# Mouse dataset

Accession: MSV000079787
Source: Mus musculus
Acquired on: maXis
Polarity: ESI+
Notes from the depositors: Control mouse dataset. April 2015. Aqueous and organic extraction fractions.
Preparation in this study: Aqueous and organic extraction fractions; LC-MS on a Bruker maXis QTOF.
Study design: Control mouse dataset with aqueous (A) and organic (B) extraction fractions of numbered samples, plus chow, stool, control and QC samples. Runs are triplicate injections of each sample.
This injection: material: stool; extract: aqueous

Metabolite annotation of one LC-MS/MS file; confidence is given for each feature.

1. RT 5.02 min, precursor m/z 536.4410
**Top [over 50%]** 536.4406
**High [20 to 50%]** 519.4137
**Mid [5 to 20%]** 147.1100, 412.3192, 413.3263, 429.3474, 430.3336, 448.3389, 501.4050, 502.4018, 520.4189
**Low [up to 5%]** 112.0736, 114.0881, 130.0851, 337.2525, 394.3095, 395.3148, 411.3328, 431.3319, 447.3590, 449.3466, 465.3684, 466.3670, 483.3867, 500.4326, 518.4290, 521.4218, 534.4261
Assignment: Likely formula C31H57N3O4 ([M+H]+, ion C31H58N3O4+).
Chance of each structure for C31H57N3O4 [M+H]+: CC(CCC(=O)NCCCNCCCCN)C1CCC2C3C(O)C(O)C4CC(O)CCC4(C)C3CCC12C (in silico) (11%); Spermidine-CA, CC(CCC(=O)NCCCNCCCCN)C1CCC2C3C(O)CC4CC(O)CCC4(C)C3CC(O)C12C (in silico) (3%); not listed (86%)
Peak assignments: 536.4406 precursor; 519.4137 C31H55N2O4+ (NH3 lost); 518.4290 C31H56N3O3+ (H2O lost); 502.4018 C30H52N3O3+ (CH6O lost); 501.4050 C31H53N2O3+ (H2O + NH3 lost); 465.3684 C27H49N2O4+ (C4H9N lost); 449.3466 C27H47NO4+•; 448.3389 C27H46NO4+ (C4H12N2 lost); 130.0851 C6H12NO2+

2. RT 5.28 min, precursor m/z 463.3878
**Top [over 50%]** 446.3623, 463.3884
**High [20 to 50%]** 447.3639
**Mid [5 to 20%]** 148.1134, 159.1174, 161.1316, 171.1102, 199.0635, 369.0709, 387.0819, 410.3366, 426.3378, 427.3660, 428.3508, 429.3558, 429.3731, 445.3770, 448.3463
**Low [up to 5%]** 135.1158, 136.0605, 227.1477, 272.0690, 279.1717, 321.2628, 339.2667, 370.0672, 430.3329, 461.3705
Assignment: The ion is C28H51N2O3+.
Peak assignments: 463.3884 precursor; 446.3623 C28H48NO3+ (NH3 lost); 445.3770 C28H49N2O2+ (H2O lost); 428.3508 C28H46NO2+ (H2O + NH3 lost); 427.3660 C28H47N2O+ (2 H2O lost); 161.1316 C12H17+; 135.1158 C10H15+

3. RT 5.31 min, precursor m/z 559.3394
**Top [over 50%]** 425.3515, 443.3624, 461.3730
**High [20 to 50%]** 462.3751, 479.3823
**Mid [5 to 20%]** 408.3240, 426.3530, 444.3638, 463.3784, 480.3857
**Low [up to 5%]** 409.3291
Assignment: Likely formula C28H50N2O7S ([M+H]+, ion C28H51N2O7S+). Class: Steroids and steroid derivatives.
Chance of each structure for C28H50N2O7S [M+H]+: CC(CCC(=O)NCCCCN)C1CCC2C3C(O)CC4CC(OS(=O)(=O)O)CCC4(C)C3CC(O)C12C (in silico) (17%); CC(CCC(=O)NCCCCN)C1CCC2C3C(O)CC4CC(O)CCC4(C)C3CC(OS(=O)(=O)O)C12C (in silico) (4%); CC(CCC(=O)NCCCCN)C1CCC2C3C(OS(=O)(=O)O)CC4CC(O)CCC4(C)C3CC(O)C12C (in silico) (3%); not listed (76%)
Peak assignments: 479.3823 C28H51N2O4+ (SO3 lost); 461.3730 C28H49N2O3+ (H2O4S lost); 443.3624 C25H51N2O2S+; 425.3515 C25H49N2OS+; 408.3240 C25H44O4+•

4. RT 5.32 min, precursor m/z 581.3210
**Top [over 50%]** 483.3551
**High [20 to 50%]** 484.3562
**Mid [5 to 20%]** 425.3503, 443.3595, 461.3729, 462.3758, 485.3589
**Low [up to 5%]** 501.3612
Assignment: Likely formula C28H50N2O7S ([M+Na]+, ion C28H50N2NaO7S+).
Chance of each structure for C28H50N2O7S [M+Na]+: CC(CCC(=O)NCCCCN)C1CCC2C3C(O)CC4CC(OS(=O)(=O)O)CCC4(C)C3CC(O)C12C (in silico) (13%); CC(CCC(=O)NCCCCN)C1CCC2C3C(O)CC4CC(O)CCC4(C)C3CC(OS(=O)(=O)O)C12C (in silico) (5%); CC(CCC(=O)NCCCCN)C1CCC2C3C(OS(=O)(=O)O)CC4CC(O)CCC4(C)C3CC(O)C12C (in silico) (4%); not listed (78%)
Peak assignments: 501.3612 C28H50N2NaO4+ (SO3 lost); 483.3551 C28H48N2NaO3+ (H2O4S lost); 461.3729 C26H50N2NaO3+; 443.3595 C26H48N2NaO2+

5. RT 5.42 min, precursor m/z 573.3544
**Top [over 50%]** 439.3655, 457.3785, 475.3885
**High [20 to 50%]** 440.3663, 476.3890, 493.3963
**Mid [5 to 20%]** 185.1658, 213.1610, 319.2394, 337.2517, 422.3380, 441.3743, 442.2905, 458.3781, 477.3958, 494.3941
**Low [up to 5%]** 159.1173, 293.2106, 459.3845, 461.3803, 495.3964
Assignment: Likely formula C29H52N2O7S ([M+H]+, ion C29H53N2O7S+).
Chance of each structure for C29H52N2O7S [M+H]+: CC(CCC(=O)NCCCCCN)C1CCC2C3C(O)CC4CC(OS(=O)(=O)O)CCC4(C)C3CC(O)C12C (in silico) (17%); CC(CCC(=O)NCCCCCN)C1CCC2C3C(O)CC4CC(O)CCC4(C)C3CC(OS(=O)(=O)O)C12C (in silico) (3%); not listed (80%)
Peak assignments: 493.3963 C29H53N2O4+ (SO3 lost); 475.3885 C29H51N2O3+ (H2O4S lost); 457.3785 C26H53N2O2S+; 441.3743 C27H53O2S+; 422.3380 C26H46O4+•; 337.2517 C16H37N2O3S+; 319.2394 C16H35N2O2S+; 293.2106 C18H29O3+; 159.1173 C12H15+

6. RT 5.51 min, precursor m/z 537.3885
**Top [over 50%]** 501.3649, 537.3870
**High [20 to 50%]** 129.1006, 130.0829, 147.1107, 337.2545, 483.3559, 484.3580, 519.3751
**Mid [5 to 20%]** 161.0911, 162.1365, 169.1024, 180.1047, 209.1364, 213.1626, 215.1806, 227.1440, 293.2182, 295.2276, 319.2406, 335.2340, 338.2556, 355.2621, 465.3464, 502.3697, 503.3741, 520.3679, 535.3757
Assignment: The ion is C30H53N2O6+. Class: Steroids and steroid derivatives.
Peak assignments: 537.3870 precursor; 519.3751 C30H51N2O5+ (H2O lost); 501.3649 C30H49N2O4+ (2 H2O lost); 484.3580 C27H50NO6+ (C3H3N lost); 483.3559 C30H47N2O3+ (3 H2O lost); 465.3464 C30H45N2O2+ (H8O4 lost); 337.2545 C17H37O6+; 335.2340 C19H31N2O3+; 213.1626 C16H21+; 209.1364 C9H21O5+; 161.0911 C6H13N2O3+; 129.1006 C6H13N2O+

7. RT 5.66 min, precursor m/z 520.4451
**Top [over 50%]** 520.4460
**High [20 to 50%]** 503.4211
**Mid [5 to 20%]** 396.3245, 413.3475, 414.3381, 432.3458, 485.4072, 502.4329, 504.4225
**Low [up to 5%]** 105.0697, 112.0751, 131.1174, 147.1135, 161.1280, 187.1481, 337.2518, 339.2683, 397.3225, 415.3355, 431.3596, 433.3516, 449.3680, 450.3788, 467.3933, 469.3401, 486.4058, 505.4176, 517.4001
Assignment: Likely formula C31H57N3O3 ([M+H]+, ion C31H58N3O3+).
Chance of each structure for C31H57N3O3 [M+H]+: CC(CCC(=O)NCCCCNCCCN)C1CCC2C3CCC4CC(O)CCC4(C)C3CC(O)C12C (in silico) (5%); CC(CCC(=O)NCCCNCCCCN)C1CCC2C3CC(O)C4CC(O)CCC4(C)C3CCC12C (in silico) (4%); CC(CCC(=O)NCCCNCCCCN)C1CCC2C3C(O)CC4CCCCC4(C)C3CC(O)C12C (in silico) (3%); not listed (88%)
Peak assignments: 520.4460 precursor; 503.4211 C31H55N2O3+ (NH3 lost); 502.4329 C31H56N3O2+ (H2O lost); 486.4058 C30H52N3O2+ (CH6O lost); 485.4072 C31H53N2O2+ (H2O + NH3 lost); 432.3458 C27H46NO3+ (C4H12N2 lost); 431.3596 C27H47N2O2+ (C4H11NO lost); 187.1481 C14H19+; 161.1280 C7H17N2O2+; 131.1174 C6H15N2O+; 112.0751 C6H10NO+; 105.0697 C8H9+

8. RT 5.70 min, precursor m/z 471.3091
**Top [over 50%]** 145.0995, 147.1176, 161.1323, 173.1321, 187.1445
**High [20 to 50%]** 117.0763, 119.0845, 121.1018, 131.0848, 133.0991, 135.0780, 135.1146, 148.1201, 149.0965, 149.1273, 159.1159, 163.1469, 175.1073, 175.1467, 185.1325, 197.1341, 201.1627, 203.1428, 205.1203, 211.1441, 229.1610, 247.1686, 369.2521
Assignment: The ion is C29H43O5+.
Peak assignments: 247.1686 C16H23O2+; 205.1203 C13H17O2+; 203.1428 C14H19O+; 201.1627 C15H21+; 185.1325 C14H17+; 175.1467 C13H19+; 173.1321 C13H17+; 163.1469 C12H19+; 161.1323 C12H17+; 159.1159 C12H15+; 149.0965 C10H13O+; 145.0995 C11H13+; 131.0848 C10H11+; 121.1018 C9H13+; 119.0845 C9H11+

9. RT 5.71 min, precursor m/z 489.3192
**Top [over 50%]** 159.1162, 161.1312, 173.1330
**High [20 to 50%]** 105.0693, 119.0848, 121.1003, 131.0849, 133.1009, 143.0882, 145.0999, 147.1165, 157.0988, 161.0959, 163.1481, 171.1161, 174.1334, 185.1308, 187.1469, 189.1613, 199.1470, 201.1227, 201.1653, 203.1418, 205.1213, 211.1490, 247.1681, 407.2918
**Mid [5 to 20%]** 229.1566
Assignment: The ion is C29H45O6+.
Chance of each structure for C29H44O6 [M+H]+: CC1(C)CCC2(C(=O)O)CCC3=C(CCC4C3(C)CCC3C4(C)CC(O)C(O)C3(C)C(=O)O)C2C1 (15%); not listed (85%)
Peak assignments: 407.2918 C28H39O2+ (CH6O4 lost); 247.1681 C16H23O2+; 229.1566 C16H21O+; 205.1213 C13H17O2+; 203.1418 C14H19O+; 199.1470 C15H19+; 187.1469 C14H19+; 185.1308 C14H17+; 173.1330 C13H17+; 171.1161 C13H15+; 163.1481 C12H19+; 161.1312 C12H17+; 161.0959 C11H13O+; 159.1162 C12H15+; 147.1165 C11H15+; 145.0999 C11H13+; 133.1009 C10H13+; 131.0849 C10H11+; 121.1003 C9H13+; 119.0848 C9H11+; 105.0693 C8H9+

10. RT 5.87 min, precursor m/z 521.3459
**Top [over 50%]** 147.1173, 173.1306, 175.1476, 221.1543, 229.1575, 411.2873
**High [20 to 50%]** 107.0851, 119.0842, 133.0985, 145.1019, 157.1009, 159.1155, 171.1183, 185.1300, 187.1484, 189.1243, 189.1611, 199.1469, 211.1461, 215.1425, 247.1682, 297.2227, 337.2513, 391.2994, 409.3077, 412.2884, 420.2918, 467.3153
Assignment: Likely formula C30H48O7 ([M+H]+, ion C30H49O7+).
Peak assignments: 467.3153 C30H43O4+ (3 H2O lost); 411.2873 C27H39O3+; 409.3077 C28H41O2+; 391.2994 C28H39O+; 247.1682 C16H23O2+; 229.1575 C16H21O+; 221.1543 C14H21O2+; 215.1425 C15H19O+; 211.1461 C16H19+; 199.1469 C15H19+; 187.1484 C14H19+; 175.1476 C13H19+; 173.1306 C13H17+; 159.1155 C12H15+; 157.1009 C12H13+; 147.1173 C11H15+; 119.0842 C9H11+; 107.0851 C8H11+

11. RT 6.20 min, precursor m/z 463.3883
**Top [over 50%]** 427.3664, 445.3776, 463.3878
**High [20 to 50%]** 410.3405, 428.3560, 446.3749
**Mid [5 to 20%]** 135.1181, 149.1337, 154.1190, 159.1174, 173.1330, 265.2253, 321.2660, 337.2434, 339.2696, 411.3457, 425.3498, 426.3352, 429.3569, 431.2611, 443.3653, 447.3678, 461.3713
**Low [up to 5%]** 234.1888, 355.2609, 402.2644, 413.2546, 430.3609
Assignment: The ion is C28H51N2O3+.
Peak assignments: 463.3878 precursor; 447.3678 C28H49NO3+•; 445.3776 C28H49N2O2+ (H2O lost); 429.3569 C28H47NO2+•; 427.3664 C28H47N2O+ (2 H2O lost); 410.3405 C28H44NO+ (2 H2O + NH3 lost); 265.2253 C16H29N2O+; 173.1330 C13H17+; 159.1174 C12H15+

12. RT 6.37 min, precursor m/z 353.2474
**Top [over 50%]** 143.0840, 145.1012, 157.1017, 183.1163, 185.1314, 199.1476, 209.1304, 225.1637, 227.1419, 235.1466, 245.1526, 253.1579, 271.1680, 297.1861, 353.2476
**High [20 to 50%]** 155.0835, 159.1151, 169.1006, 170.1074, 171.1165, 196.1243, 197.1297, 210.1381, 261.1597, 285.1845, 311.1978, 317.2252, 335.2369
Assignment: The ion is C24H33O2+.
Peak assignments: 353.2476 precursor; 335.2369 C24H31O+ (H2O lost); 317.2252 C24H29+ (2 H2O lost); 311.1978 C21H27O2+ (C3H6 lost); 285.1845 C19H25O2+ (C5H8 lost); 271.1680 C18H23O2+ (C6H10 lost); 253.1579 C18H21O+; 245.1526 C16H21O2+; 235.1466 C18H19+; 227.1419 C16H19O+; 225.1637 C17H21+; 210.1381 C16H18+•; 209.1304 C16H17+; 199.1476 C15H19+; 196.1243 C15H16+•; 185.1314 C14H17+; 183.1163 C14H15+; 171.1165 C13H15+; 170.1074 C13H14+•; 169.1006 C13H13+; 159.1151 C12H15+; 157.1017 C12H13+; 145.1012 C11H13+; 143.0840 C11H11+
